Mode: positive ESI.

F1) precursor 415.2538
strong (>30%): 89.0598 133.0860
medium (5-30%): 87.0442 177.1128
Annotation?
Composition C18H39O10+; not identified further. Likely class: Organooxygen compounds. Estimated probability 1.00. Observed at 3.9 min.
Peak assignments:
- m/z 177.1128 C8H17O4+
- m/z 133.0860 C6H13O3+
- m/z 89.0598 C4H9O2+
- m/z 87.0442 C4H7O2+

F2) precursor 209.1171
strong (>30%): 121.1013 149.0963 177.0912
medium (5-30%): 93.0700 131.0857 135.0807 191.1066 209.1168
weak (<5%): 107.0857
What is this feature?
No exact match. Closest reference: Vanylglycol, COc1cc(C(O)CO)ccc1O ([M+H-H2O]+ 167.0703), shifted by +42.0470 (+C3H6). Ion formula C12H17O3+. The scaffold is a hypothesis. Observed at 9.5 min.
Peak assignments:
- m/z 209.1168 precursor
- m/z 191.1066 C12H15O2+ loss of H2O
- m/z 177.0912 C11H13O2+ loss of CH4O
- m/z 149.0963 C10H13O+ loss of C2H4O2
- m/z 135.0807 C9H11O+ loss of C3H6O2
- m/z 121.1013 C9H13+ loss of C3H4O3

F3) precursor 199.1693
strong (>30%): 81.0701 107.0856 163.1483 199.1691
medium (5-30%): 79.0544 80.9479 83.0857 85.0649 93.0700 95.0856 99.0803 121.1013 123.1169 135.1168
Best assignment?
Composition C12H23O2+; not identified further. Estimated probability 1.00. Observed at 8.8 min.
Peak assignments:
- m/z 199.1691 precursor
- m/z 163.1483 C12H19+ loss of 2 H2O
- m/z 135.1168 C10H15+ loss of C2H8O2
- m/z 123.1169 C9H15+ loss of C3H8O2
- m/z 121.1013 C9H13+ loss of C3H10O2
- m/z 107.0856 C8H11+ loss of C4H12O2
- m/z 99.0803 C6H11O+
- m/z 95.0856 C7H11+
- m/z 93.0700 C7H9+
- m/z 85.0649 C5H9O+
- m/z 83.0857 C6H11+
- m/z 81.0701 C6H9+
- m/z 79.0544 C6H7+

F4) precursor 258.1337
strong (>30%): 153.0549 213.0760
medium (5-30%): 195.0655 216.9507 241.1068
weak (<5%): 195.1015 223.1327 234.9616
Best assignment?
Likely formula C12H16O5 ([M+NH4]+, ion C12H20NO5+). Estimated probability 0.98. Observed at 3.6 min.
Peak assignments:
- m/z 241.1068 C12H17O5+ loss of NH3
- m/z 213.0760 C10H13O5+ loss of C2H7N
- m/z 195.1015 C11H15O3+ loss of CH5NO2
- m/z 195.0655 C10H11O4+ loss of C2H9NO
- m/z 153.0549 C8H9O3+

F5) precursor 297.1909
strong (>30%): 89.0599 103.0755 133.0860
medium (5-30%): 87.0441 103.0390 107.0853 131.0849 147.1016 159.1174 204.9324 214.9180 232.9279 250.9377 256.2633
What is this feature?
Likely formula C13H28O7 ([M+H]+, ion C13H29O7+). Estimated probability 0.93. Observed at 3.7 min.
Possible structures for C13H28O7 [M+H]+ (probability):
- hexaethylene glycol monomethyl ether, COCCOCCOCCOCCOCCOCCO, p=0.46
- none of these, p=0.54
Peak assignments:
- m/z 159.1174 C12H15+
- m/z 147.1016 C7H15O3+
- m/z 133.0860 C6H13O3+
- m/z 131.0849 C10H11+
- m/z 107.0853 C8H11+
- m/z 103.0755 C5H11O2+
- m/z 103.0390 C4H7O3+
- m/z 89.0599 C4H9O2+
- m/z 87.0441 C4H7O2+

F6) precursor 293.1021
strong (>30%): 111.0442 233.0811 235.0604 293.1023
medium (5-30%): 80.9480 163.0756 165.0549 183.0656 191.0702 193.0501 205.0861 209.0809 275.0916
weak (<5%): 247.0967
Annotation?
Likely formula C15H16O6 ([M+H]+, ion C15H17O6+). Estimated probability 0.85. Observed at 4.7 min.
Peak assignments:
- m/z 293.1023 precursor
- m/z 275.0916 C15H15O5+ loss of H2O
- m/z 247.0967 C14H15O4+ loss of CH2O2
- m/z 235.0604 C12H11O5+ loss of C3H6O
- m/z 233.0811 C13H13O4+ loss of C2H4O2
- m/z 209.0809 C11H13O4+ loss of C4H4O2
- m/z 205.0861 C12H13O3+ loss of C3H4O3
- m/z 193.0501 C10H9O4+
- m/z 191.0702 C11H11O3+
- m/z 183.0656 C9H11O4+
- m/z 165.0549 C9H9O3+
- m/z 163.0756 C10H11O2+
- m/z 111.0442 C6H7O2+

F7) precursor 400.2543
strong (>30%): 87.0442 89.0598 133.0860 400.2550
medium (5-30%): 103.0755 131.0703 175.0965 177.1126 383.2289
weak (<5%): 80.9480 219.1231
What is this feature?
Likely formula C17H34O9 ([M+NH4]+, ion C17H38NO9+). Estimated probability 0.99. Observed at 4.6 min.
Possible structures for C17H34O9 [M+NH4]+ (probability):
- COCCOCCOCCOCCOCCOCCOCCC(=O)OC, p=0.30
- none of these, p=0.70
Peak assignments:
- m/z 400.2550 precursor
- m/z 383.2289 C17H35O9+ loss of NH3
- m/z 219.1231 C10H19O5+
- m/z 177.1126 C8H17O4+
- m/z 175.0965 C8H15O4+
- m/z 133.0860 C6H13O3+
- m/z 131.0703 C6H11O3+
- m/z 103.0755 C5H11O2+
- m/z 89.0598 C4H9O2+
- m/z 87.0442 C4H7O2+

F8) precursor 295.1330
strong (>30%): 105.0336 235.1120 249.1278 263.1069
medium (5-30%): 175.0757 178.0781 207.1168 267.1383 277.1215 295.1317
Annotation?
Composition C19H19O3+; not identified further. Estimated probability 1.00. Observed at 9.6 min.
Peak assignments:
- m/z 295.1317 precursor
- m/z 267.1383 C18H19O2+ loss of CO
- m/z 263.1069 C18H15O2+ loss of CH4O
- m/z 249.1278 C18H17O+ loss of CH2O2
- m/z 235.1120 C17H15O+ loss of C2H4O2
- m/z 207.1168 C16H15+ loss of C3H4O3
- m/z 175.0757 C11H11O2+
- m/z 105.0336 C7H5O+

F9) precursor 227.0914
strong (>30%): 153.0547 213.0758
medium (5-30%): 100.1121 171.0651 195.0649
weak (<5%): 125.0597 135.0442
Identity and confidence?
Likely formula C11H14O5 ([M+H]+, ion C11H15O5+). Estimated probability 0.95. Observed at 4.4 min.
Possible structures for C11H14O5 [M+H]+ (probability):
- COC(=O)C(C(C)=O)=C1C(=O)OCC1(C)C, p=0.06
- dimethyl 2,3-dimethyl-5-oxocyclopentene-1,3-dicarboxylate, COC(=O)C1=C(C)C(C)(C(=O)OC)CC1=O, p=0.04
- none of these, p=0.90
Peak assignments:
- m/z 213.0758 C10H13O5+ loss of CH2
- m/z 195.0649 C10H11O4+ loss of CH4O
- m/z 171.0651 C8H11O4+ loss of C3H4O
- m/z 153.0547 C8H9O3+ loss of C3H6O2
- m/z 135.0442 C8H7O2+ loss of C3H8O3
- m/z 125.0597 C7H9O2+

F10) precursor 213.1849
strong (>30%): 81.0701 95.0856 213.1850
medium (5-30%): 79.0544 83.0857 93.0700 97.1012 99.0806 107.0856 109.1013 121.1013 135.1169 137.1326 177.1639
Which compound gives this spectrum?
Likely formula C13H24O2 ([M+H]+, ion C13H25O2+). Estimated probability 0.89. Observed at 9.6 min.
Peak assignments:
- m/z 213.1850 precursor
- m/z 177.1639 C13H21+ loss of 2 H2O
- m/z 137.1326 C10H17+ loss of C3H8O2
- m/z 135.1169 C10H15+ loss of C3H10O2
- m/z 109.1013 C8H13+
- m/z 107.0856 C8H11+
- m/z 99.0806 C6H11O+
- m/z 97.1012 C7H13+
- m/z 95.0856 C7H11+
- m/z 93.0700 C7H9+
- m/z 83.0857 C6H11+
- m/z 81.0701 C6H9+
- m/z 79.0544 C6H7+

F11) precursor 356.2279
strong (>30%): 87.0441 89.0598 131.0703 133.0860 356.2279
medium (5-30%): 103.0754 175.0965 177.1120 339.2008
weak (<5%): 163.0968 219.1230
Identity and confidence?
Likely formula C15H30O8 ([M+NH4]+, ion C15H34NO8+). Estimated probability 0.92. Observed at 4.4 min.
Possible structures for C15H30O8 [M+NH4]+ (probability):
- COCCOCCOCCOCCOCCOCCC(=O)OC, p=0.40
- COCCOCCOCCOCCOCCOCCOCC=O, p=0.04
- none of these, p=0.56
Peak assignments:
- m/z 356.2279 precursor
- m/z 339.2008 C15H31O8+ loss of NH3
- m/z 177.1120 C8H17O4+
- m/z 175.0965 C8H15O4+
- m/z 163.0968 C7H15O4+
- m/z 133.0860 C6H13O3+
- m/z 131.0703 C6H11O3+
- m/z 103.0754 C5H11O2+
- m/z 89.0598 C4H9O2+
- m/z 87.0441 C4H7O2+

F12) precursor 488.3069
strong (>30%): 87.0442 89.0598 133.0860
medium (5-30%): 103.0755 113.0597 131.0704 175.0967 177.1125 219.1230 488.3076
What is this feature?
Likely formula C21H42O11 ([M+NH4]+, ion C21H46NO11+). Estimated probability 0.97. Observed at 5.1 min.
Possible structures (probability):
- OCCOCCOCCOCCOCCOCCOCCOCCOCCOCC1CO1 as [M+NH4]+, p=0.12
- COCCOCCOCCOCCOCCOCCOCCOCCOCCC(=O)OC as [M+NH4]+, p=0.09
- NCOCCOCCOCCOCCOCCOCCOCCOCCOCCOCCO as [M+H]+, p=0.05
- none of these, p=0.74
Peak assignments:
- m/z 488.3076 precursor
- m/z 219.1230 C10H19O5+
- m/z 177.1125 C8H17O4+
- m/z 175.0967 C8H15O4+
- m/z 133.0860 C6H13O3+
- m/z 131.0704 C6H11O3+
- m/z 113.0597 C6H9O2+
- m/z 103.0755 C5H11O2+
- m/z 89.0598 C4H9O2+
- m/z 87.0442 C4H7O2+

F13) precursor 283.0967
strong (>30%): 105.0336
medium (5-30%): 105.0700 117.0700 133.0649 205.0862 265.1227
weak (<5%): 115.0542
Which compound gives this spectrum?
Composition C17H15O4+; not identified further. Estimated probability 1.00. Observed at 9.3 min.
Peak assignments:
- m/z 133.0649 C9H9O+
- m/z 117.0700 C9H9+
- m/z 115.0542 C9H7+
- m/z 105.0700 C8H9+
- m/z 105.0336 C7H5O+

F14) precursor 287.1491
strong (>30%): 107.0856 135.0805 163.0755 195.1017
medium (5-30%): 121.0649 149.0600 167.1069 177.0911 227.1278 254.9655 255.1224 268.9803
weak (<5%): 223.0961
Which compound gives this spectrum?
Likely formula C14H22O6 ([M+H]+, ion C14H23O6+). Estimated probability 0.98. Observed at 9.0 min.
Peak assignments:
- m/z 255.1224 C13H19O5+ loss of CH4O
- m/z 227.1278 C12H19O4+ loss of C2H4O2
- m/z 223.0961 C12H15O4+ loss of C2H8O2
- m/z 195.1017 C11H15O3+ loss of C3H8O3
- m/z 177.0911 C11H13O2+
- m/z 167.1069 C10H15O2+
- m/z 149.0600 C9H9O2+
- m/z 135.0805 C9H11O+
- m/z 121.0649 C8H9O+
- m/z 107.0856 C8H11+

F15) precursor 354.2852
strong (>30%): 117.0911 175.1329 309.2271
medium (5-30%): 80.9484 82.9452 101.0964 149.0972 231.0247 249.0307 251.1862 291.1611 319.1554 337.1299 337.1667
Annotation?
Likely formula C17H36O6 ([M+NH4]+, ion C17H40NO6+). Likely class: Organooxygen compounds. Estimated probability 0.93. Observed at 5.6 min.
Possible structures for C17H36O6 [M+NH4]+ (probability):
- CCOCC(C)OCC(C)OCC(C)OCC(C)OCC(C)O, p=0.43
- CCOC(C)COC(C)COC(C)COC(C)COC(C)CO, p=0.11
- CCOCCCOCCCOCCCOCCCOCCCO (in silico), p=0.03
- none of these, p=0.43
Peak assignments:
- m/z 309.2271 C15H33O6+ loss of C2H7N
- m/z 251.1862 C12H27O5+
- m/z 175.1329 C9H19O3+
- m/z 117.0911 C6H13O2+
- m/z 101.0964 C6H13O+

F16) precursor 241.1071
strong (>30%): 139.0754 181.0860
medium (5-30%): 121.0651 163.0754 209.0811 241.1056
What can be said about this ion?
Likely formula C12H16O5 ([M+H]+, ion C12H17O5+). Estimated probability 0.78. Observed at 4.7 min.
Peak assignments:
- m/z 241.1056 precursor
- m/z 209.0811 C11H13O4+ loss of CH4O
- m/z 181.0860 C10H13O3+ loss of C2H4O2
- m/z 163.0754 C10H11O2+ loss of C2H6O3
- m/z 139.0754 C8H11O2+
- m/z 121.0651 C8H9O+

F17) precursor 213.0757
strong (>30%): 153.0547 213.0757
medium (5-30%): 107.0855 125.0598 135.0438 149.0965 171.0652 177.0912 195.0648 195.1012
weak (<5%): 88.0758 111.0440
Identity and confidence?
Composition C10H13O5+; not identified further. Estimated probability 1.00. Observed at 4.5 min.
Peak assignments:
- m/z 213.0757 precursor
- m/z 195.0648 C10H11O4+ loss of H2O
- m/z 171.0652 C8H11O4+ loss of C2H2O
- m/z 153.0547 C8H9O3+ loss of C2H4O2
- m/z 135.0438 C8H7O2+ loss of C2H6O3
- m/z 125.0598 C7H9O2+ loss of C3H4O3
- m/z 111.0440 C6H7O2+
- m/z 107.0855 C8H11+

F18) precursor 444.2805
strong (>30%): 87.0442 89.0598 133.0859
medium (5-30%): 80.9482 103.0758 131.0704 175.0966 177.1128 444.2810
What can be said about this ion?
Likely formula C19H38O10 ([M+NH4]+, ion C19H42NO10+). Estimated probability 0.91. Observed at 4.8 min.
Possible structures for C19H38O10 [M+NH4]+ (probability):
- COCCOCCOCCOCCOCCOCCOCCOCCC(=O)OC, p=0.14
- OCCOCCOCCOCCOCCOCCOCCOCCOCC1CO1, p=0.05
- none of these, p=0.81
Peak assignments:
- m/z 444.2810 precursor
- m/z 177.1128 C8H17O4+
- m/z 175.0966 C8H15O4+
- m/z 133.0859 C6H13O3+
- m/z 131.0704 C6H11O3+
- m/z 103.0758 C5H11O2+
- m/z 89.0598 C4H9O2+
- m/z 87.0442 C4H7O2+

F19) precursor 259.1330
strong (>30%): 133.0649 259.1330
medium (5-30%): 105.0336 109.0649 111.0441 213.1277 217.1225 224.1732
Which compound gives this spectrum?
Composition C16H19O3+; not identified further. Estimated probability 0.99. Observed at 9.2 min.
Peak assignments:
- m/z 259.1330 precursor
- m/z 217.1225 C14H17O2+ loss of C2H2O
- m/z 213.1277 C15H17O+ loss of CH2O2
- m/z 133.0649 C9H9O+
- m/z 111.0441 C6H7O2+
- m/z 109.0649 C7H9O+
- m/z 105.0336 C7H5O+

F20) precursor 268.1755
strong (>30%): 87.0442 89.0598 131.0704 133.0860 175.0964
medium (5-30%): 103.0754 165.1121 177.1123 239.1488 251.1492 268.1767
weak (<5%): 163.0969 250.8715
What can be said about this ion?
Likely formula C11H22O6 ([M+NH4]+, ion C11H26NO6+). Estimated probability 0.95. Observed at 3.6 min.
Possible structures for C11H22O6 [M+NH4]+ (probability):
- COCCOCCOCCOCCOCC=O, p=0.22
- methyl 3-[2-[2-(2-methoxyethoxy)ethoxy]ethoxy]propanoate, COCCOCCOCCOCCC(=O)OC, p=0.14
- none of these, p=0.64
Peak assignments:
- m/z 268.1767 precursor
- m/z 251.1492 C11H23O6+ loss of NH3
- m/z 239.1488 C10H23O6+ loss of CH3N
- m/z 177.1123 C8H17O4+ loss of C3H9NO2
- m/z 175.0964 C8H15O4+ loss of C3H11NO2
- m/z 165.1121 C7H17O4+
- m/z 163.0969 C7H15O4+
- m/z 133.0860 C6H13O3+
- m/z 131.0704 C6H11O3+
- m/z 103.0754 C5H11O2+
- m/z 89.0598 C4H9O2+
- m/z 87.0442 C4H7O2+

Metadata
Source given for the study: environmental samples
Acquired on: Q Exactive
Preparation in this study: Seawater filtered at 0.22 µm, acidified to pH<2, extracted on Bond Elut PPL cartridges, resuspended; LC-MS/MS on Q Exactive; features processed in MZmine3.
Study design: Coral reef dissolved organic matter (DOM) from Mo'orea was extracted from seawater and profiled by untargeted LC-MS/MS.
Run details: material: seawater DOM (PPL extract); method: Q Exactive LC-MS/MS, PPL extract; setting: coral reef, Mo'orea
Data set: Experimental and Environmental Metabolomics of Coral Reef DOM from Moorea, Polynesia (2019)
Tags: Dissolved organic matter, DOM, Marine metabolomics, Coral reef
